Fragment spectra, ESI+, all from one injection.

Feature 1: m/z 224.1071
{105.034, 999} C7H5O+;
{224.107, 257} C15H14NO+ precursor;
{106.037, 73};
{77.039, 45} C6H5+
-> The ion is C15H14NO+. May be an in-source fragment. Estimated probability 1.00. tR 2.3 min.

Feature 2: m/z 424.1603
{244.097, 999} C14H14NO3+;
{262.108, 213} C14H16NO4+;
{174.055, 153} C10H8NO2+;
{245.101, 142};
{204.066, 73} C11H10NO3+;
{216.101, 68} C13H14NO2+;
{422.182, 59};
{424.165, 58} C20H26NO9+ precursor;
{260.129, 52} C15H18NO3+;
{202.086, 48} C12H12NO2+;
{186.055, 43} C11H8NO2+;
{226.086, 43} C14H12NO2+
-> C20H26NO9+; most likely C20H25NO9 as [M+H]+. No structure assigned. Estimated probability 0.95. tR 2.6 min.

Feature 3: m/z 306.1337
{288.124, 999} C16H18NO4+ loss of H2O;
{306.133, 268} C16H20NO5+ precursor;
{260.129, 145} C15H18NO3+ loss of CH2O2;
{289.127, 143};
{218.081, 139} C12H12NO3+ loss of C4H8O2;
{255.090, 72};
{188.070, 70};
{246.111, 64};
{204.066, 54} C11H10NO3+;
{192.067, 52} C10H10NO3+;
{230.082, 50} C13H12NO3+ loss of C3H8O2
-> C16H20NO5+; most likely C16H19NO5 as [M+H]+. No structure assigned. Likely class: Quinolines and derivatives. Estimated probability 0.98. tR 3.1 min.
Candidates for C16H19NO5 [M+H]+, with the chance of each: COc1c(CC(=O)C(C)(C)O)c(=O)n(C)c2c(O)cccc12 (in silico) 0.09 | zanthodioline, COc1cccc2c3c(c(=O)n(C)c12)C(O)C(O)C(C)(C)O3 0.05 | none of these 0.86

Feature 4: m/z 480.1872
{181.050, 999} C9H9O4+;
{121.065, 268} C8H9O+;
{480.188, 254} C23H30NO10+ precursor;
{138.091, 186} C8H12NO+;
{182.055, 113};
{199.059, 77} C9H11O5+;
{343.099, 75};
{176.072, 75};
{152.070, 74} C8H10NO2+;
{325.092, 54} C15H17O8+;
{251.071, 51} C16H11O3+;
{444.163, 47};
{159.119, 42};
{113.073, 41};
{462.174, 40}
-> C23H30NO10+; most likely C23H29NO10 as [M+H]+. No structure assigned. Likely class: Tannins. Estimated probability 0.95. tR 1.7 min.
Candidates for C23H29NO10 [M+H]+, with the chance of each: COc1cc(C(=O)OCC2OC(Oc3ccc(CCN)cc3)C(O)C(O)C2O)cc(OC)c1O (in silico) 0.22 | none of these 0.78

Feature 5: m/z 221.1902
{221.190, 999} C15H25O+ precursor;
{149.132, 866} C11H17+ loss of C4H8O;
{203.179, 634} C15H23+ loss of H2O;
{107.086, 403} C8H11+;
{134.060, 228};
{135.114, 188};
{152.070, 170};
{119.083, 157};
{161.133, 133} C12H17+ loss of C3H8O;
{81.070, 104} C6H9+;
{133.102, 93} C10H13+ loss of C5H12O;
{110.102, 90};
{95.086, 86} C7H11+;
{147.116, 72};
{109.099, 70};
{108.085, 65};
{105.069, 62} C8H9+;
{177.165, 58};
{93.071, 57} C7H9+;
{179.062, 54};
{160.123, 50};
{91.053, 48};
{121.065, 48} C8H9O+;
{121.105, 48};
{150.137, 48};
{203.082, 47};
{103.119, 45};
{148.112, 45}
-> C15H25O+; most likely C15H24O as [M+H]+. No structure assigned. Estimated probability 0.91. tR 3.0 min.

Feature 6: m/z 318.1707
{158.061, 999} C10H8NO+;
{228.104, 192};
{184.112, 184} C13H14N+;
{212.108, 140} C14H14NO+;
{200.107, 131} C13H14NO+;
{159.063, 112};
{230.118, 99} C14H16NO2+ loss of C4H8O2;
{142.064, 93};
{99.044, 70} C5H7O2+;
{154.066, 64} C11H8N+;
{300.158, 61};
{254.154, 53} C17H20NO+ loss of CH2O2 + H2O;
{282.151, 53};
{130.065, 47} C9H8N+;
{170.096, 46} C12H12N+;
{174.054, 46} C10H8NO2+;
{182.095, 46};
{172.076, 42} C11H10NO+
-> The ion is C18H24NO4+. Estimated probability 1.00. tR 3.5 min.

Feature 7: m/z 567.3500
{567.351, 999} C27H47N6O7+ precursor;
{242.114, 291} C10H16N3O4+;
{355.198, 260} C16H27N4O5+;
{224.103, 251} C10H14N3O3+;
{327.203, 247} C15H27N4O4+;
{454.267, 100} C21H36N5O6+;
{185.093, 93} C8H13N2O3+;
{539.355, 81} C26H47N6O6+ loss of CO;
{356.203, 64};
{167.082, 56} C8H11N2O2+;
{258.148, 48} C14H18N4O+•;
{328.206, 45};
{157.097, 43} C7H13N2O2+;
{455.273, 38};
{318.096, 38};
{426.267, 36};
{440.289, 35};
{243.118, 29};
{549.338, 27} C27H45N6O6+ loss of H2O;
{196.104, 21};
{468.283, 21} C22H38N5O6+ loss of C5H9NO;
{427.280, 18} C22H39N2O6+;
{138.129, 17};
{230.147, 17};
{143.119, 16} C7H15N2O+;
{214.119, 16} C9H16N3O3+;
{269.080, 16} C16H13O4+;
{225.100, 16}
-> C27H47N6O7+; most likely C27H46N6O7 as [M+H]+. No structure assigned. Estimated probability 0.97. tR 3.7 min.
Candidates for C27H46N6O7 [M+H]+, with the chance of each: Cyclo(glycylleucylvalylleucylprolylseryl), CC(C)CC1N=C(O)C(C(C)C)N=C(O)C(CC(C)C)N=C(O)CN=C(O)C(CO)N=C(O)C2CCCN2C1=O 0.09 | CCC(C)C1NC(=O)CNC(=O)C(CO)NC(=O)C2CCCN2C(=O)C(C(C)CC)NC(=O)C(C(C)C)NC1=O (in silico) 0.06 | none of these 0.85

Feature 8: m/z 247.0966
{247.097, 999} C14H15O4+ precursor;
{175.039, 268} C10H7O3+ loss of C4H8O;
{229.086, 178} C14H13O3+ loss of H2O;
{176.045, 132};
{213.056, 65};
{214.062, 51} C13H10O3+•;
{230.090, 36};
{211.075, 26} C14H11O2+ loss of 2 H2O;
{147.044, 26} C9H7O2+;
{158.071, 22};
{186.067, 21};
{119.048, 14} C8H7O+;
{173.095, 14};
{177.048, 14};
{185.059, 14} C12H9O2+ loss of C2H6O2;
{148.051, 12}
-> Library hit: Marmesin; C14H14O4; [M+H]+; CC(C)(O)C1Cc2cc3ccc(=O)oc3cc2O1. tR 3.1 min.

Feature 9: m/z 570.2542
{262.144, 999} C15H20NO3+;
{244.134, 427} C15H18NO2+;
{188.071, 350} C11H10NO2+;
{176.071, 254} C10H10NO2+;
{263.148, 180};
{226.121, 111};
{160.075, 95} C10H10NO+;
{245.139, 69};
{129.054, 50} C6H9O3+;
{189.075, 42};
{147.066, 41} C6H11O4+
-> C27H40NO12+; most likely C27H39NO12 as [M+H]+. No structure assigned. Estimated probability 0.96. tR 3.3 min.

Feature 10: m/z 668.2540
{207.065, 999} C11H11O4+;
{668.258, 659} C31H42NO15+ precursor;
{175.037, 324};
{121.066, 315} C8H9O+;
{506.201, 177} C25H32NO10+;
{147.044, 176} C9H7O2+;
{176.071, 171} C10H10NO2+;
{369.122, 149} C20H19NO6+•;
{507.201, 138} C29H31O8+;
{177.052, 133};
{351.104, 130};
{208.070, 127};
{119.048, 76} C8H7O+;
{229.085, 74};
{122.061, 68} C7H8NO+;
{134.061, 64} C8H8NO+;
{161.130, 57};
{243.170, 51};
{85.028, 51} C4H5O2+;
{249.114, 51};
{407.098, 49} C19H19O10+;
{195.102, 49} C11H15O3+;
{124.054, 48};
{138.094, 45};
{151.041, 44};
{666.288, 44};
{167.073, 43};
{189.059, 41}
-> C31H42NO15+; most likely C31H41NO15 as [M+H]+. No structure assigned. Estimated probability 0.92. tR 1.7 min.

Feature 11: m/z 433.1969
{134.060, 999} C8H8NO+;
{433.198, 408} C22H29N2O7+ precursor;
{296.114, 296} C14H18NO6+;
{135.064, 100};
{121.065, 65} C8H9O+;
{152.071, 45} C8H10NO2+;
{116.049, 42} C8H6N+
-> C22H29N2O7+; most likely C22H28N2O7 as [M+H]+. No structure assigned. Estimated probability 0.99. tR 2.5 min.
Candidates for C22H28N2O7 [M+H]+, with the chance of each: CNc1ccccc1C(=O)OCC1OC(Oc2ccc(CCN)cc2)C(O)C(O)C1O (in silico) 0.19 | none of these 0.81

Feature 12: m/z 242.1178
{105.033, 999} C7H5O+;
{242.120, 445} C15H16NO2+ precursor;
{189.054, 385};
{224.106, 319};
{159.044, 208} C10H7O2+ loss of C5H9N;
{181.049, 191};
{131.049, 151} C9H7O+;
{201.055, 125};
{173.057, 115};
{175.039, 92};
{147.045, 89} C9H7O2+ loss of C6H9N;
{224.066, 76};
{201.080, 71};
{186.033, 67};
{221.065, 66};
{207.132, 65};
{225.150, 65};
{233.053, 56};
{129.069, 55};
{137.059, 55};
{135.118, 54};
{176.047, 52};
{185.096, 52} C13H13O+ loss of C2H3NO;
{106.030, 51};
{177.050, 51};
{179.150, 51};
{198.060, 49};
{172.075, 48} C11H10NO+ loss of C4H6O
-> The ion is C15H16NO2+. Likely class: Benzene and substituted derivatives. May be an in-source fragment. Estimated probability 0.92. tR 2.3 min.

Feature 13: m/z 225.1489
{207.139, 999} C13H19O2+ loss of H2O;
{225.150, 543} C13H21O3+ precursor;
{179.143, 541} C12H19O+ loss of CH2O2;
{95.085, 302} C7H11+;
{123.081, 294} C8H11O+;
{208.143, 223};
{189.129, 220};
{161.133, 194} C12H17+ loss of CH2O2 + H2O;
{147.116, 162} C11H15+ loss of C2H6O3;
{109.102, 142} C8H13+;
{137.133, 125};
{151.077, 109};
{180.147, 109};
{119.087, 105};
{111.079, 98};
{135.119, 92};
{83.085, 78} C6H11+;
{121.102, 67} C9H13+;
{135.082, 58};
{105.071, 57};
{107.086, 53} C8H11+;
{81.070, 42} C6H9+;
{83.049, 42} C5H7O+
-> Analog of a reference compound (CC(C(=O)O)=C1CCC2(C)CCC(O)C(C)C2C1=O); mass difference -42.0106, -C2H2O. Formula C13H20O3, [M+H]+. The scaffold is a hypothesis. tR 2.2 min.

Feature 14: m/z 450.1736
{450.174, 999} C20H29NNaO9+ precursor;
{288.121, 666} C14H19NNaO4+;
{113.021, 164} C3H6NaO3+;
{206.082, 146} C11H12NO3+;
{289.124, 128};
{272.126, 105} C14H19NNaO3+;
{145.065, 80} C10H9O+;
{290.142, 46};
{191.057, 37};
{202.087, 34} C12H12NO2+;
{121.064, 31};
{170.093, 30} C10H13NNa+
-> C20H29NNaO9+; most likely C20H29NO9 as [M+Na]+. No structure assigned. Estimated probability 0.91. tR 3.0 min.

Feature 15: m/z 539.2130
{231.102, 999} C14H15O3+;
{175.039, 899} C10H7O3+;
{393.154, 191} C20H25O8+;
{232.106, 130};
{176.043, 104};
{189.053, 72};
{147.044, 66} C9H7O2+;
{281.078, 64};
{207.064, 63}
-> C26H35O12+; most likely C26H34O12 as [M+H]+. No structure assigned. Likely class: Coumarins and derivatives. Estimated probability 0.94. tR 2.8 min.
Candidates for C26H34O12 [M+H]+, with the chance of each: CC(C)=CCc1c(OC2OC(COC3OC(C)C(O)C(O)C3O)C(O)C(O)C2O)ccc2ccc(=O)oc12 (in silico) 0.18 | none of these 0.82

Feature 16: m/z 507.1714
{183.066, 999} C9H11O4+;
{207.066, 315} C11H11O4+;
{165.055, 120} C9H9O3+;
{175.039, 106} C10H7O3+;
{184.069, 101};
{281.079, 75};
{197.081, 68} C10H13O4+;
{121.065, 59} C8H9O+;
{177.054, 58} C10H9O3+;
{345.118, 51} C15H21O9+;
{85.028, 49} C4H5O2+;
{141.055, 48} C7H9O3+;
{137.060, 47} C8H9O2+;
{259.098, 41};
{229.088, 40}
-> C21H31O14+; most likely C21H30O14 as [M+H]+. No structure assigned. Estimated probability 0.99. tR 1.9 min.

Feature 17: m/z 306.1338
{306.134, 999} C16H20NO5+ precursor;
{246.112, 383} C14H16NO3+ loss of C2H4O2;
{218.080, 242};
{288.125, 188};
{188.070, 106} C11H10NO2+;
{216.066, 90} C12H10NO3+ loss of C4H10O2;
{247.116, 73};
{177.055, 54} C10H9O3+;
{232.098, 52} C13H14NO3+ loss of C3H6O2;
{160.075, 44} C10H10NO+;
{260.126, 44};
{219.084, 36};
{255.089, 30};
{288.049, 29};
{289.128, 26};
{276.123, 25} C15H18NO4+ loss of CH2O;
{162.054, 25};
{189.069, 23};
{248.089, 22};
{146.058, 18};
{199.064, 16};
{216.104, 16};
{231.088, 16};
{217.063, 16}
-> C16H20NO5+; most likely C16H19NO5 as [M+H]+. No structure assigned. Estimated probability 0.96. tR 1.7 min.
Candidates for C16H19NO5 [M+H]+, with the chance of each: zanthodioline, COc1cccc2c3c(c(=O)n(C)c12)C(O)C(O)C(C)(C)O3 0.06 | COc1cccc2c(=O)c3c(n(C)c12)OC(C(C)(O)CO)C3 (in silico) 0.05 | COc1c(CC(=O)C(C)(C)O)c(=O)n(C)c2c(O)cccc12 (in silico) 0.03 | none of these 0.86

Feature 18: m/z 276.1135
{276.114, 999} C17H14N3O+ precursor;
{157.076, 164} C10H9N2+;
{159.055, 105} C9H7N2O+;
{142.053, 49} C9H6N2+•;
{261.089, 21} C16H11N3O+•;
{158.078, 16};
{244.086, 12} C16H10N3+ loss of CH4O;
{160.057, 10};
{119.036, 10};
{235.085, 8}
-> C17H14N3O+; most likely C17H13N3O as [M+H]+. No structure assigned. Estimated probability 0.97. tR 3.7 min.

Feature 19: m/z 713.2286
{207.066, 999} C11H11O4+;
{183.065, 352} C9H11O4+;
{175.039, 224} C10H7O3+;
{208.070, 125};
{369.119, 122} C17H21O9+;
{351.110, 50};
{177.055, 49} C10H9O3+;
{165.055, 46} C9H9O3+;
{184.069, 40}
-> The ion is C32H41O18+. Estimated probability 0.96. tR 3.3 min.

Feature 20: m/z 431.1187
{183.065, 999} C9H11O4+;
{165.054, 125} C9H9O3+;
{184.068, 107};
{141.055, 42} C7H9O3+
-> C18H23O12+; most likely C18H22O12 as [M+H]+. No structure assigned. Likely class: Organooxygen compounds. Estimated probability 0.93. tR 2.8 min.

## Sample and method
Species: Citrus sinensis
Instrument: maXis 4G
Preparation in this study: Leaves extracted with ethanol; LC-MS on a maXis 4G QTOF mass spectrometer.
Method: maXis 4G LC-MS
Extract: ethanol
Material: leaf
Data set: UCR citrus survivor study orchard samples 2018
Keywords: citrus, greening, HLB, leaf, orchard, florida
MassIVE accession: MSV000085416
